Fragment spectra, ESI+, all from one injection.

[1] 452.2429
91.0548;96.6% [C7H7+], 105.0702;25.2% [C8H9+], 117.0701;31.3% [C9H9+], 119.0858;51.6% [C9H11+], 120.0809;100.0% [C8H10N+], 133.1011;29.3% [C10H13+], 145.1015;26.0% [C11H13+], 266.1543;33.3% [C18H20NO+], 416.2664;48.7%, 434.2306;30.2%
Call: Ion formula C27H34NO5+; adduct and structure open. May be an in-source fragment. Estimated probability 0.97. Retention time: 3.6 min.

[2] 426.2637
91.0547;81.3% [C7H7+], 93.0703;25.8% [C7H9+], 95.0860;41.9% [C7H11+], 117.0701;100.0% [C9H9+], 119.0856;24.9% [C9H11+], 121.1012;47.7% [C9H13+], 152.1070;71.1% [C9H14NO+], 165.0909;31.7% [C10H13O2+], 275.1645;28.6% [C17H23O3+], 408.2525;61.7%
Call: Ion formula C26H36NO4+; adduct and structure open. Estimated probability 0.99. Retention time: 3.6 min.

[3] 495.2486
91.0547;18.6% [C7H7+], 120.0809;35.0% [C8H10N+], 121.0647;16.2% [C8H9O+], 133.1010;11.5% [C10H13+], 145.1012;20.3% [C11H13+], 203.1057;10.2%, 292.1683;9.3%, 442.1988;12.6%, 460.2115;62.7% [C28H30NO5+ (H2O + NH3 lost)], 478.2216;100.0% [C28H32NO6+ (NH3 lost)]
Call: C28H35N2O6+; most likely C28H31NO6 as [M+NH4]+. No structure assigned. Estimated probability 0.99. Retention time: 3.6 min.

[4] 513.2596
91.0547;100.0% [C7H7+], 109.0651;42.5%, 120.0810;66.6% [C8H10N+], 131.0853;44.4% [C10H11+], 145.1008;52.6% [C11H13+], 159.0804;88.7% [C11H11O+], 240.1375;64.4%, 308.1643;33.3% [C20H22NO2+], 416.2209;69.8% [C24H32O6+•], 434.2328;81.2% [C27H32NO4+ (CH5NO3 lost)]
Call: Formula C28H33NO7, ion [M+NH4]+. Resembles Cytochalasine (c1ccccc1CC1N=C(O)C23OC(=O)OC=CC(C)(O)C(=O)C(C)CC=CC2C2OC2(C)C(C)C13) but not peak for peak; possibly an isomer. Retention time: 3.6 min.

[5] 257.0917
84.0449;14.8% [C4H6NO+], 116.0499;12.7% [C8H6N+], 117.0573;13.2% [C8H7N+•], 162.0426;19.3% [C8H6N2O2+•], 183.0915;20.8% [C12H11N2+ (C2H2O3 lost)], 211.0862;11.1% [C13H11N2O+ (CH2O2 lost)], 212.0941;97.0% [C13H12N2O+•], 229.0968;40.8% [C13H13N2O2+ (CO lost)], 240.0889;19.6% [C14H12N2O2+•], 257.0918;100.0% [precursor]
Call: Ion formula C14H13N2O3+; adduct and structure open. Estimated probability 1.00. Retention time: 3.6 min.

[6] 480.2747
91.0548;75.4% [C7H7+], 109.0652;88.1% [C7H9O+], 119.0857;40.0% [C9H11+], 120.0810;100.0% [C8H10N+], 145.1011;97.9% [C11H13+], 173.0962;58.8% [C12H13O+], 240.1381;83.2% [C16H18NO+], 292.1693;84.6% [C20H22NO+], 404.2596;39.2% [C27H34NO2+ (C2H4O3 lost)], 448.2486;55.3% [C28H34NO4+ (CH4O lost)]
Call: Ion formula C29H38NO5+; adduct and structure open. Estimated probability 0.99. Retention time: 3.7 min.

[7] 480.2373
91.0547;76.1% [C7H7+], 109.0651;88.7% [C7H9O+], 119.0856;41.7% [C9H11+], 120.0810;98.0% [C8H10N+], 145.1011;100.0% [C11H13+], 173.0959;45.9% [C12H13O+], 240.1378;93.8%, 292.1693;98.6% [C20H22NO+], 404.2605;41.6%, 448.2482;53.1%
Call: Ion formula C28H34NO6+; adduct and structure open. Estimated probability 1.00. Retention time: 3.7 min.

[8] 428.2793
81.0706;10.9% [C6H9+], 91.0548;76.2% [C7H7+], 105.0704;12.1% [C8H9+], 117.0701;100.0% [C9H9+], 121.1012;13.3% [C9H13+], 134.0963;16.4% [C9H12N+], 152.1069;89.4% [C9H14NO+], 277.1793;20.7%, 410.2684;91.8% [C26H36NO3+ (H2O lost)], 428.2792;24.5% [precursor]
Call: Ion formula C26H38NO4+; adduct and structure open. Estimated probability 0.99. Retention time: 3.7 min.

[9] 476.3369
55.0551;11.4% [C4H7+], 59.0500;21.9% [C3H7O+], 81.0706;16.4% [C6H9+], 83.0863;27.9% [C6H11+], 123.1168;21.9% [C9H15+], 159.0804;25.5% [C11H11O+], 395.2943;17.5% [C27H39O2+ (CH7NO3 lost)], 413.3058;11.6% [C27H41O3+ (CH5NO2 lost)], 441.2994;21.1% [C28H41O4+ (H2O + NH3 lost)], 459.3100;100.0% [C28H43O5+ (NH3 lost)]
Call: Ion formula C28H46NO5+; adduct and structure open. Estimated probability 1.00. Retention time: 3.7 min.

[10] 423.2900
81.0705;29.4% [C6H9+], 83.0862;11.6% [C6H11+], 95.0860;19.0% [C7H11+], 99.0810;15.4% [C6H11O+], 107.0857;9.2% [C8H11+], 109.1015;9.9% [C8H13+], 123.1169;28.4% [C9H15+], 187.0751;84.1% [C12H11O2+], 405.2758;12.7%, 423.2889;100.0% [precursor]
Call: Best ion formula, uncertain: C28H39O3+. Estimated probability 0.67. Retention time: 3.7 min.

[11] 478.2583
81.0706;6.7% [C6H9+], 91.0545;7.0% [C7H7+], 109.0651;100.0% [C7H9O+], 119.0857;8.4% [C9H11+], 120.0810;15.8% [C8H10N+], 121.0649;8.0% [C8H9O+], 145.1010;7.6% [C11H13+], 147.1167;12.4% [C11H15+], 294.1852;28.6% [C20H24NO+], 402.2423;11.2% [C27H32NO2+ (C2H4O3 lost)]
Call: Ion formula C29H36NO5+; adduct and structure open. Estimated probability 0.97. Retention time: 3.8 min.
Candidates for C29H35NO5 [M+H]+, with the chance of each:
  0.09 Cytochalasin A, C=C1C(C)C2C(Cc3ccccc3)NC(=O)C23OC(=O)C=CC(=O)CCCC(C)CC=CC3C1O
  0.03 COC(=O)OC12C(=O)NC(Cc3ccccc3)C1C(C)C(C)=CC2C=CCC(C)c1ccc(C)o1 (in silico)
  0.88 not listed

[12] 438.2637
91.0547;55.4% [C7H7+], 109.0651;53.5% [C7H9O+], 119.0859;47.1% [C9H11+], 120.0810;73.8% [C8H10N+], 133.1012;36.2% [C10H13+], 145.1009;35.3% [C11H13+], 308.1644;30.4% [C20H22NO2+], 402.2430;100.0% [C27H32NO2+ (2 H2O lost)], 420.2520;86.9%, 438.2615;45.7% [precursor]
Call: Ion formula C27H36NO4+; adduct and structure open. Estimated probability 0.95. Retention time: 3.8 min.

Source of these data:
Organism: Solanum tuberosum
Mass spectrometer: Orbitrap
Extract: methanol with 1% acetic acid
Material: tuber skin (periderm)
Tags: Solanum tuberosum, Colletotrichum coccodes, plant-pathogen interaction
